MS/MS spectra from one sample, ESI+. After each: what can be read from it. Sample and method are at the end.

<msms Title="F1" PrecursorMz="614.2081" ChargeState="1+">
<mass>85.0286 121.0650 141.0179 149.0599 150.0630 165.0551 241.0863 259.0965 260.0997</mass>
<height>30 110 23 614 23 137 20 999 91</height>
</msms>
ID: C27H36NO15+; most likely C27H32O15 as [M+NH4]+. No structure assigned. Class: Stilbenes. Retention time: 3.1 min.
Peaks: 121.0650 = C8H9O+ | 149.0599 = C9H9O2+ | 165.0551 = C9H9O3+ | 259.0965 = C15H15O4+

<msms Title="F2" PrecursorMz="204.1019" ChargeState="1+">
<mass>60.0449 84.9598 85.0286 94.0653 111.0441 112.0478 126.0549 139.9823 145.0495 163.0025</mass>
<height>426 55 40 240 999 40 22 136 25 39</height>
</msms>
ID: Ion formula C12H14NO2+; adduct and structure open. Retention time: 3.1 min.
Peaks: 60.0449 = C2H6NO+ | 85.0286 = C4H5O2+ | 94.0653 = C6H8N+ | 111.0441 = C6H7O2+ (C6H7N lost)

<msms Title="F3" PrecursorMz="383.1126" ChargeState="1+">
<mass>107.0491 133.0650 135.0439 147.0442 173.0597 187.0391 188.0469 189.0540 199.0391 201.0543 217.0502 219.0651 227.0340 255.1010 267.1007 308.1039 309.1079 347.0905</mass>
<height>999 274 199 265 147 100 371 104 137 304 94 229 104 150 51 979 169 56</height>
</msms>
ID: Best ion formula, uncertain: C21H19O7+. Retention time: 3.3 min.
Peaks: 107.0491 = C7H7O+ | 133.0650 = C9H9O+ | 135.0439 = C8H7O2+ | 147.0442 = C9H7O2+ | 173.0597 = C11H9O2+ | 187.0391 = C11H7O3+ | 188.0469 = C11H8O3+• | 189.0540 = C11H9O3+ | 199.0391 = C12H7O3+ | 201.0543 = C12H9O3+ | 217.0502 = C12H9O4+ | 219.0651 = C12H11O4+ | 227.0340 = C13H7O4+ | 255.1010 = C16H15O3+ | 267.1007 = C17H15O3+ | 308.1039 = C19H16O4+• | 347.0905 = C21H15O5+ (2 H2O lost)

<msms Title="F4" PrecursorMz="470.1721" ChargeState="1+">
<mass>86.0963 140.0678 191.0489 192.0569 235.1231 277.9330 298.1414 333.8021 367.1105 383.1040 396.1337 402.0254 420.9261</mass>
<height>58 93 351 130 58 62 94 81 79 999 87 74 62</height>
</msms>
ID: No confident match or formula. Retention time: 3.4 min.

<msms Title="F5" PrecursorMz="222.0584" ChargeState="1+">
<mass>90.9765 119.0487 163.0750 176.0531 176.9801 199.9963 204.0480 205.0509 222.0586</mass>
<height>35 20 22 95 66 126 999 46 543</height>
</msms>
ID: Ion formula C11H12NO2S+; adduct and structure open. Retention time: 3.4 min.
Peaks: 176.0531 = C10H10NS+ (CH2O2 lost) | 204.0480 = C11H10NOS+ (H2O lost) | 222.0586 = precursor
Candidates for C11H11NO2S [M+H]+, with the chance of each: 4-(1,3-benzothiazol-2-yl)butanoic acid, O=C(O)CCCc1nc2ccccc2s1 0.25 | not listed 0.75

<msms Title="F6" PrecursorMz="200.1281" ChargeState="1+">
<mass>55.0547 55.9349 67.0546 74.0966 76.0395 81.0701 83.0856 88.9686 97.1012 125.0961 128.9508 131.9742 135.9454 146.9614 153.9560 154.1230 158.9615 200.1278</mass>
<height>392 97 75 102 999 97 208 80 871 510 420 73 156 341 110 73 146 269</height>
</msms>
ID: Ion formula C10H18NO3+; adduct and structure open. Class: Carboxylic acids and derivatives. Retention time: 3.5 min.
Peaks: 55.0547 = C4H7+ | 67.0546 = C5H7+ | 74.0966 = C4H12N+ | 76.0395 = C2H6NO2+ | 81.0701 = C6H9+ | 83.0856 = C6H11+ | 97.1012 = C7H13+ | 125.0961 = C8H13O+ (C2H5NO2 lost) | 154.1230 = C9H16NO+ (CH2O2 lost) | 200.1278 = precursor

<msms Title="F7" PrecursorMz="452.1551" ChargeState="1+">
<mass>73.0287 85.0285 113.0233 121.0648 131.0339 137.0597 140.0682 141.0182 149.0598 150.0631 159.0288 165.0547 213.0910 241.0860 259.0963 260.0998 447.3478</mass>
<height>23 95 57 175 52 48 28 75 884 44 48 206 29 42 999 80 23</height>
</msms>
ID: C21H26NO10+; most likely C21H22O10 as [M+NH4]+. No structure assigned. Retention time: 3.6 min.
Peaks: 85.0285 = C4H5O2+ | 113.0233 = C5H5O3+ | 121.0648 = C8H9O+ | 131.0339 = C5H7O4+ | 137.0597 = C8H9O2+ | 141.0182 = C6H5O4+ | 149.0598 = C9H9O2+ | 159.0288 = C6H7O5+ | 165.0547 = C9H9O3+ | 241.0860 = C15H13O3+ | 259.0963 = C15H15O4+
Candidates for C21H22O10 [M+NH4]+, with the chance of each: CC(C(=O)c1ccc(OC2OC(C(=O)O)C(O)C(O)C2O)cc1O)c1ccc(O)cc1 0.16 | O=C(CCc1ccccc1O)c1cc(O)ccc1OC1OC(C(=O)O)C(O)C(O)C1O 0.05 | O=C(CCc1ccccc1O)c1cc(OC2OC(C(=O)O)C(O)C(O)C2O)ccc1O 0.04 | not listed 0.75

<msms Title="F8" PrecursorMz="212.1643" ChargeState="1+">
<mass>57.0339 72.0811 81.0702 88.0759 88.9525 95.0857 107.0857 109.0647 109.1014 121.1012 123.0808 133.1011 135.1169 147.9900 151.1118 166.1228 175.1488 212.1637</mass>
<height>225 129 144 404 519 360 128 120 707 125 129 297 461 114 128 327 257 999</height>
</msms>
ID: Ion formula C12H22NO2+; adduct and structure open. Retention time: 3.8 min.
Peaks: 57.0339 = C3H5O+ | 81.0702 = C6H9+ | 95.0857 = C7H11+ | 107.0857 = C8H11+ | 109.0647 = C7H9O+ | 109.1014 = C8H13+ | 121.1012 = C9H13+ (C3H9NO2 lost) | 123.0808 = C8H11O+ (C4H11NO lost) | 133.1011 = C10H13+ (C2H9NO2 lost) | 135.1169 = C10H15+ (C2H7NO2 lost) | 151.1118 = C10H15O+ (C2H7NO lost) | 166.1228 = C10H16NO+ (C2H6O lost) | 212.1637 = precursor

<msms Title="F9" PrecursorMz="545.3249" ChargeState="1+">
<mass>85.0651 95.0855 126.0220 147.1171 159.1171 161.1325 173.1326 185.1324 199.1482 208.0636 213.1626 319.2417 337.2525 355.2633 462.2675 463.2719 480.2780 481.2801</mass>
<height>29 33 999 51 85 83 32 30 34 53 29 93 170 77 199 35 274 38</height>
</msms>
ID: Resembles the [M+NH4]+ spectrum of taurohyocholic acid (CC(CCC(=O)NCCS(=O)(=O)O)C1CCC2C3C(O)C(O)C4CC(O)CCC4(C)C3CCC12C, m/z 533.3255); the precursor differs by +C. That gives C27H45NO7S ([M+NH4]+). The scaffold is a hypothesis. Retention time: 3.8 min.
Peaks: 85.0651 = C5H9O+ | 95.0855 = C7H11+ | 126.0220 = C2H8NO3S+ | 147.1171 = C11H15+ | 159.1171 = C12H15+ | 161.1325 = C12H17+ | 173.1326 = C13H17+ | 185.1324 = C14H17+ | 199.1482 = C15H19+ | 208.0636 = C7H14NO4S+ | 355.2633 = C24H35O2+

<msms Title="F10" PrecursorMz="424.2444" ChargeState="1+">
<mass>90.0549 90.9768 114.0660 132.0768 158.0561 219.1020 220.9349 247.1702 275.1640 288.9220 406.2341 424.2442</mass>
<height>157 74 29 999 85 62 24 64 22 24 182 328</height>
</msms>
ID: Best ion formula, uncertain: C21H34N3O6+. Class: Carboxylic acids and derivatives. Retention time: 4.0 min.
Peaks: 90.0549 = C3H8NO2+ | 132.0768 = C4H10N3O2+ | 158.0561 = C5H8N3O3+ | 219.1020 = C13H15O3+ | 247.1702 = C16H23O2+ | 406.2341 = C21H32N3O5+ (H2O lost) | 424.2442 = precursor

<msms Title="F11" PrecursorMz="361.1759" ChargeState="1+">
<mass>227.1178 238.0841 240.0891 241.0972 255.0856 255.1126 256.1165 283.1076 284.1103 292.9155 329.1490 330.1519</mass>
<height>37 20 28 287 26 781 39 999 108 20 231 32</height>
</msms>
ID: C19H25N2O5+; most likely C19H24N2O5 as [M+H]+. No structure assigned. Retention time: 4.5 min.
Peaks: 241.0972 = C14H13N2O2+ | 255.1126 = C15H15N2O2+ | 283.1076 = C16H15N2O3+ (C3H10O2 lost) | 329.1490 = C18H21N2O4+ (CH4O lost)

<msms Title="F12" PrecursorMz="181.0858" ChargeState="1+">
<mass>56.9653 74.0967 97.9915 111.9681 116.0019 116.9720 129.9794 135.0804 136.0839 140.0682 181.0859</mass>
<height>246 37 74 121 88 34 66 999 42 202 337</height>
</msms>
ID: C10H13O3+; most likely C10H12O3 as [M+H]+. No structure assigned. Retention time: 4.7 min.
Peaks: 135.0804 = C9H11O+ (CH2O2 lost) | 181.0859 = precursor

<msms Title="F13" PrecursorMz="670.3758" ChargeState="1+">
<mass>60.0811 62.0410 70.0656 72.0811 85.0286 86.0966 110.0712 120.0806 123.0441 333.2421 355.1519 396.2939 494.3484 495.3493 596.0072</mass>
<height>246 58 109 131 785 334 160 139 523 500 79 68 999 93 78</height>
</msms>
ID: C34H56NO12+; most likely C34H55NO12 as [M+H]+. No structure assigned. Class: Fatty Acyls. Retention time: 4.8 min.
Peaks: 60.0811 = C3H10N+ | 70.0656 = C4H8N+ | 72.0811 = C4H10N+ | 85.0286 = C4H5O2+ | 86.0966 = C5H12N+ | 120.0806 = C8H10N+ | 123.0441 = C7H7O2+ | 333.2421 = C21H33O3+ | 494.3484 = C28H48NO6+
Candidates for C34H55NO12 [M+H]+, with the chance of each: C[N+](C)(C)CC(CC(=O)[O-])OC(=O)CCCCCCCCCCCCCCc1cc(O)cc(OC2OC(C(=O)O)C(O)C(O)C2O)c1 (in silico) 0.22 | not listed 0.78

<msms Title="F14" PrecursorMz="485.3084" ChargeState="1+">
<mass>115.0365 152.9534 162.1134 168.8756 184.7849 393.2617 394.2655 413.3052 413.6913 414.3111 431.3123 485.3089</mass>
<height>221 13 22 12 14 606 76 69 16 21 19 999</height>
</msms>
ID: Ion formula C24H46NaO8+; adduct and structure open. Retention time: 5.3 min.
Peaks: 115.0365 = C3H8NaO3+ | 393.2617 = C21H38NaO5+ (C3H8O3 lost) | 485.3089 = precursor

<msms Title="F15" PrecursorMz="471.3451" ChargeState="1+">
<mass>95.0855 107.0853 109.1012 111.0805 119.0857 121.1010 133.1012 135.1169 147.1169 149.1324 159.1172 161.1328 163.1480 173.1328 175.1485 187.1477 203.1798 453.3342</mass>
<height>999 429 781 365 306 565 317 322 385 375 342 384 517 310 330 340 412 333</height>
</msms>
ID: Ion formula C30H47O4+; adduct and structure open. Class: Prenol lipids. Retention time: 5.3 min.
Peaks: 95.0855 = C7H11+ | 107.0853 = C8H11+ | 109.1012 = C8H13+ | 111.0805 = C7H11O+ | 119.0857 = C9H11+ | 121.1010 = C9H13+ | 133.1012 = C10H13+ | 135.1169 = C10H15+ | 147.1169 = C11H15+ | 149.1324 = C11H17+ | 159.1172 = C12H15+ | 161.1328 = C12H17+ | 163.1480 = C12H19+ | 173.1328 = C13H17+ | 175.1485 = C13H19+ | 187.1477 = C14H19+ | 203.1798 = C15H23+

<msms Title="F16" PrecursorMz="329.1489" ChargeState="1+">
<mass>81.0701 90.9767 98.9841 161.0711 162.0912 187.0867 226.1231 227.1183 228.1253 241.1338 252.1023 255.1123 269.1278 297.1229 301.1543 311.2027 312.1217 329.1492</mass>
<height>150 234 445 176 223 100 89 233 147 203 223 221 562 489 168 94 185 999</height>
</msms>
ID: Ion formula C18H21N2O4+; adduct and structure open. Retention time: 5.4 min.
Peaks: 81.0701 = C6H9+ | 161.0711 = C9H9N2O+ | 162.0912 = C10H12NO+ | 187.0867 = C11H11N2O+ | 226.1231 = C15H16NO+ | 227.1183 = C14H15N2O+ | 228.1253 = C14H16N2O+• | 241.1338 = C15H17N2O+ (C3H4O3 lost) | 252.1023 = C16H14NO2+ (C2H7NO2 lost) | 255.1123 = C15H15N2O2+ (C3H6O2 lost) | 269.1278 = C16H17N2O2+ (C2H4O2 lost) | 297.1229 = C17H17N2O3+ (CH4O lost) | 301.1543 = C17H21N2O3+ (CO lost) | 329.1492 = precursor

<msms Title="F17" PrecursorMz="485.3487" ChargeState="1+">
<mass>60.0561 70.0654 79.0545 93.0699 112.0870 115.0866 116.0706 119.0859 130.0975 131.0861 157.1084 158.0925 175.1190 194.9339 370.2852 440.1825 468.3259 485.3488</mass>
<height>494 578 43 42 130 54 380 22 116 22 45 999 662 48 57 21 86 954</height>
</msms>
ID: C28H45N4O3+; most likely C28H44N4O3 as [M+H]+. No structure assigned. Class: Carboxylic acids and derivatives. Retention time: 5.6 min.
Peaks: 70.0654 = C4H8N+ | 79.0545 = C6H7+ | 93.0699 = C7H9+ | 112.0870 = C5H10N3+ | 115.0866 = C5H11N2O+ | 116.0706 = C5H10NO2+ | 130.0975 = C5H12N3O+ | 157.1084 = C6H13N4O+ | 158.0925 = C6H12N3O2+ | 175.1190 = C6H15N4O2+ | 370.2852 = C23H36N3O+ | 485.3488 = precursor

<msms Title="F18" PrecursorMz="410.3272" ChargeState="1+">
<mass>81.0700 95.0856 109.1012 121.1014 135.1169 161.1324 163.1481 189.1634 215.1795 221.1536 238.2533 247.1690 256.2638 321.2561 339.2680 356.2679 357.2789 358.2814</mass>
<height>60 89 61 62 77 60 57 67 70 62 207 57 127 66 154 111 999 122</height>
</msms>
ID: Ion formula C24H44NO4+; adduct and structure open. Class: Steroids and steroid derivatives. Retention time: 5.8 min.
Peaks: 81.0700 = C6H9+ | 95.0856 = C7H11+ | 109.1012 = C8H13+ | 121.1014 = C9H13+ | 135.1169 = C10H15+ | 161.1324 = C12H17+ | 163.1481 = C12H19+ | 189.1634 = C14H21+ | 215.1795 = C16H23+ | 221.1536 = C14H21O2+ | 238.2533 = C16H32N+ | 256.2638 = C16H34NO+ | 339.2680 = C24H35O+ (H9NO3 lost) | 357.2789 = C24H37O2+ (2 H2O + NH3 lost)

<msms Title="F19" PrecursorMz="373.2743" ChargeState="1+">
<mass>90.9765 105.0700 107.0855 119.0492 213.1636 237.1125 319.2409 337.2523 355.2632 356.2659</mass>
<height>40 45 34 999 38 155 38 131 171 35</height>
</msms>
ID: Ion formula C24H37O3+; adduct and structure open. Retention time: 5.8 min.
Peaks: 105.0700 = C8H9+ | 119.0492 = C8H7O+ | 337.2523 = C24H33O+ (2 H2O lost) | 355.2632 = C24H35O2+ (H2O lost)

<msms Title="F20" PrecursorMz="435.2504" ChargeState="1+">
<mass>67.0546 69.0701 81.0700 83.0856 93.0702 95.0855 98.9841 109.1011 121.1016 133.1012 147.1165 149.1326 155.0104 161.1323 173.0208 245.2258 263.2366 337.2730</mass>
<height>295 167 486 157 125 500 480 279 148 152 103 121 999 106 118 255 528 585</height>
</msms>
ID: C21H40O7P+; most likely C21H39O7P as [M+H]+. No structure assigned. Class: Glycerophospholipids. Retention time: 6.0 min.
Peaks: 67.0546 = C5H7+ | 69.0701 = C5H9+ | 81.0700 = C6H9+ | 83.0856 = C6H11+ | 93.0702 = C7H9+ | 95.0855 = C7H11+ | 98.9841 = H4O4P+ | 109.1011 = C8H13+ | 121.1016 = C9H13+ | 133.1012 = C10H13+ | 147.1165 = C11H15+ | 149.1326 = C11H17+ | 155.0104 = C3H8O5P+ | 161.1323 = C12H17+ | 173.0208 = C3H10O6P+ | 245.2258 = C18H29+ | 263.2366 = C18H31O+ | 337.2730 = C21H37O3+ (H3PO4 lost)

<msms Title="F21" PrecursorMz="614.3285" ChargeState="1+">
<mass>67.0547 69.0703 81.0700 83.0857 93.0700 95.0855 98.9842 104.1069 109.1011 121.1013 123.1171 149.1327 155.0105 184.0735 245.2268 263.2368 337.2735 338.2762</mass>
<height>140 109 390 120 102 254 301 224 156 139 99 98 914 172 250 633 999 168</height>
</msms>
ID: Ion formula C27H53NO12P+; adduct and structure open. Class: Glycerophospholipids. Retention time: 6.0 min.
Peaks: 67.0547 = C5H7+ | 69.0703 = C5H9+ | 81.0700 = C6H9+ | 83.0857 = C6H11+ | 93.0700 = C7H9+ | 95.0855 = C7H11+ | 98.9842 = H4O4P+ | 109.1011 = C8H13+ | 121.1013 = C9H13+ | 123.1171 = C9H15+ | 149.1327 = C11H17+ | 155.0105 = C3H8O5P+ | 184.0735 = C5H15NO4P+ | 245.2268 = C18H29+ | 263.2368 = C18H31O+ | 337.2735 = C21H37O3+

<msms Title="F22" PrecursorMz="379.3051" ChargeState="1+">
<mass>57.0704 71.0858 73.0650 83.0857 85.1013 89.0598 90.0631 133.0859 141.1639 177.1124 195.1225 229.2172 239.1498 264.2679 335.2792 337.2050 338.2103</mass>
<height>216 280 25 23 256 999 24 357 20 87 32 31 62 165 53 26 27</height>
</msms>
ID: Ion formula C20H43O6+; adduct and structure open. Class: Organooxygen compounds. Retention time: 6.4 min.
Peaks: 57.0704 = C4H9+ | 71.0858 = C5H11+ | 85.1013 = C6H13+ | 89.0598 = C4H9O2+ | 133.0859 = C6H13O3+ | 177.1124 = C8H17O4+ | 239.1498 = C10H23O6+ | 335.2792 = C18H39O5+ (C2H4O lost)

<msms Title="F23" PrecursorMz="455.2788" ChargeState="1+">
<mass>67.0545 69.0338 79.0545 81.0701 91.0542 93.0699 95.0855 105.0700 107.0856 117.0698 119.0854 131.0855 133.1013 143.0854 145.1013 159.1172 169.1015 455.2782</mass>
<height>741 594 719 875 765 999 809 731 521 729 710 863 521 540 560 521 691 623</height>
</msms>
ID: Ion formula C28H39O5+; adduct and structure open. Retention time: 6.7 min.
Peaks: 67.0545 = C5H7+ | 69.0338 = C4H5O+ | 79.0545 = C6H7+ | 81.0701 = C6H9+ | 91.0542 = C7H7+ | 93.0699 = C7H9+ | 95.0855 = C7H11+ | 105.0700 = C8H9+ | 107.0856 = C8H11+ | 117.0698 = C9H9+ | 119.0854 = C9H11+ | 131.0855 = C10H11+ | 133.1013 = C10H13+ | 143.0854 = C11H11+ | 145.1013 = C11H13+ | 159.1172 = C12H15+ | 169.1015 = C13H13+ | 455.2782 = precursor

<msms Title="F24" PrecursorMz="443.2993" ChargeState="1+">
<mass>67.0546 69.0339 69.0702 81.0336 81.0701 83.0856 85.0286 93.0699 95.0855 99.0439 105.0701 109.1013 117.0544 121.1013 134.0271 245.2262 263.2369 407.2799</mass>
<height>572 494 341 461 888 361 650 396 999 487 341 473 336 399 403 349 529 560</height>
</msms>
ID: Best ion formula, uncertain: C24H43O7+. This ion alone may not settle the call. Retention time: 6.7 min.
Peaks: 67.0546 = C5H7+ | 69.0339 = C4H5O+ | 69.0702 = C5H9+ | 81.0336 = C5H5O+ | 81.0701 = C6H9+ | 83.0856 = C6H11+ | 85.0286 = C4H5O2+ | 93.0699 = C7H9+ | 95.0855 = C7H11+ | 99.0439 = C5H7O2+ | 105.0701 = C8H9+ | 109.1013 = C8H13+ | 117.0544 = C5H9O3+ | 121.1013 = C9H13+ | 245.2262 = C18H29+ | 263.2369 = C18H31O+ | 407.2799 = C24H39O5+ (2 H2O lost)

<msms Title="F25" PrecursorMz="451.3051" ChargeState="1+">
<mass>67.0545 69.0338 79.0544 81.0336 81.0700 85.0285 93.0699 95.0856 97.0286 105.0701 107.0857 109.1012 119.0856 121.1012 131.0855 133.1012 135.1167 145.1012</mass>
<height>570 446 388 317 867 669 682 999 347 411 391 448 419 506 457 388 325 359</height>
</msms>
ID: Best ion formula, uncertain: C26H43O6+. Retention time: 6.8 min.
Peaks: 67.0545 = C5H7+ | 69.0338 = C4H5O+ | 79.0544 = C6H7+ | 81.0336 = C5H5O+ | 81.0700 = C6H9+ | 85.0285 = C4H5O2+ | 93.0699 = C7H9+ | 95.0856 = C7H11+ | 97.0286 = C5H5O2+ | 105.0701 = C8H9+ | 107.0857 = C8H11+ | 109.1012 = C8H13+ | 119.0856 = C9H11+ | 121.1012 = C9H13+ | 131.0855 = C10H11+ | 133.1012 = C10H13+ | 135.1167 = C10H15+ | 145.1012 = C11H13+

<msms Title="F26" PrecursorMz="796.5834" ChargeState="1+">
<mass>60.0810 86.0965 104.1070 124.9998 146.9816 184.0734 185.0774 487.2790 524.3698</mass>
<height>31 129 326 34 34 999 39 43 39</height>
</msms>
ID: Best ion formula, uncertain: C45H83NO8P+. Retention time: 6.9 min.
Peaks: 86.0965 = C5H12N+ | 104.1070 = C5H14NO+ | 184.0734 = C5H15NO4P+

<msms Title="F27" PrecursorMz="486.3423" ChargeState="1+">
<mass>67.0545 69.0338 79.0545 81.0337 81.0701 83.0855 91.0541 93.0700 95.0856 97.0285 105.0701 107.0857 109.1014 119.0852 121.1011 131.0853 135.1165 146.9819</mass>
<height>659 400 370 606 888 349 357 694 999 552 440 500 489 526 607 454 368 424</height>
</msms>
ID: C26H48NO7+; most likely C26H44O7 as [M+NH4]+. No structure assigned. Retention time: 6.9 min.
Peaks: 67.0545 = C5H7+ | 69.0338 = C4H5O+ | 79.0545 = C6H7+ | 81.0337 = C5H5O+ | 81.0701 = C6H9+ | 83.0855 = C6H11+ | 91.0541 = C7H7+ | 93.0700 = C7H9+ | 95.0856 = C7H11+ | 97.0285 = C5H5O2+ | 105.0701 = C8H9+ | 107.0857 = C8H11+ | 109.1014 = C8H13+ | 119.0852 = C9H11+ | 121.1011 = C9H13+ | 131.0853 = C10H11+ | 135.1165 = C10H15+

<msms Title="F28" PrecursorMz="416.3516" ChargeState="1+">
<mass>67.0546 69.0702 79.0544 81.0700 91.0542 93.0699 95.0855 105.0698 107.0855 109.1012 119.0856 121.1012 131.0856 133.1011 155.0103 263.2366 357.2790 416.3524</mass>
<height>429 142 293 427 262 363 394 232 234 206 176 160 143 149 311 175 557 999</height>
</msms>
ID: C27H46NO2+; most likely C27H46NO2 as [M]+. No structure assigned. Retention time: 6.9 min.
Peaks: 67.0546 = C5H7+ | 69.0702 = C5H9+ | 79.0544 = C6H7+ | 81.0700 = C6H9+ | 91.0542 = C7H7+ | 93.0699 = C7H9+ | 95.0855 = C7H11+ | 105.0698 = C8H9+ | 107.0855 = C8H11+ | 109.1012 = C8H13+ | 119.0856 = C9H11+ | 121.1012 = C9H13+ | 131.0856 = C10H11+ | 133.1011 = C10H13+ | 263.2366 = C18H31O+ | 357.2790 = C24H37O2+ (C3H9N lost) | 416.3524 = precursor

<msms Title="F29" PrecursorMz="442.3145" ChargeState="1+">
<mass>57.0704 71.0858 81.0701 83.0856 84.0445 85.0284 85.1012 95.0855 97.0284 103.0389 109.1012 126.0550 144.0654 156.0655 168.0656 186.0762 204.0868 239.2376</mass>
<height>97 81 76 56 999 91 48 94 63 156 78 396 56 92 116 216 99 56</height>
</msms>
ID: Ion formula C24H44NO6+; adduct and structure open. Retention time: 6.9 min.
Peaks: 57.0704 = C4H9+ | 71.0858 = C5H11+ | 81.0701 = C6H9+ | 83.0856 = C6H11+ | 84.0445 = C4H6NO+ | 85.0284 = C4H5O2+ | 85.1012 = C6H13+ | 95.0855 = C7H11+ | 97.0284 = C5H5O2+ | 103.0389 = C4H7O3+ | 109.1012 = C8H13+ | 126.0550 = C6H8NO2+ | 144.0654 = C6H10NO3+ | 156.0655 = C7H10NO3+ | 168.0656 = C8H10NO3+ | 186.0762 = C8H12NO4+ | 204.0868 = C8H14NO5+ | 239.2376 = C16H31O+
Candidates, with the chance of each: CCCCCCCCCCCCCCCC(=O)N(C(C)=O)C1C(O)OC(CO)C(O)C1O as [M+H-H2O]+ (in silico) 0.10 | CCCCCCCCCCCCCCCC(=O)OCC(O)COC(=O)C1CCC(=O)N1 as [M+H]+ 0.03 | not listed 0.87
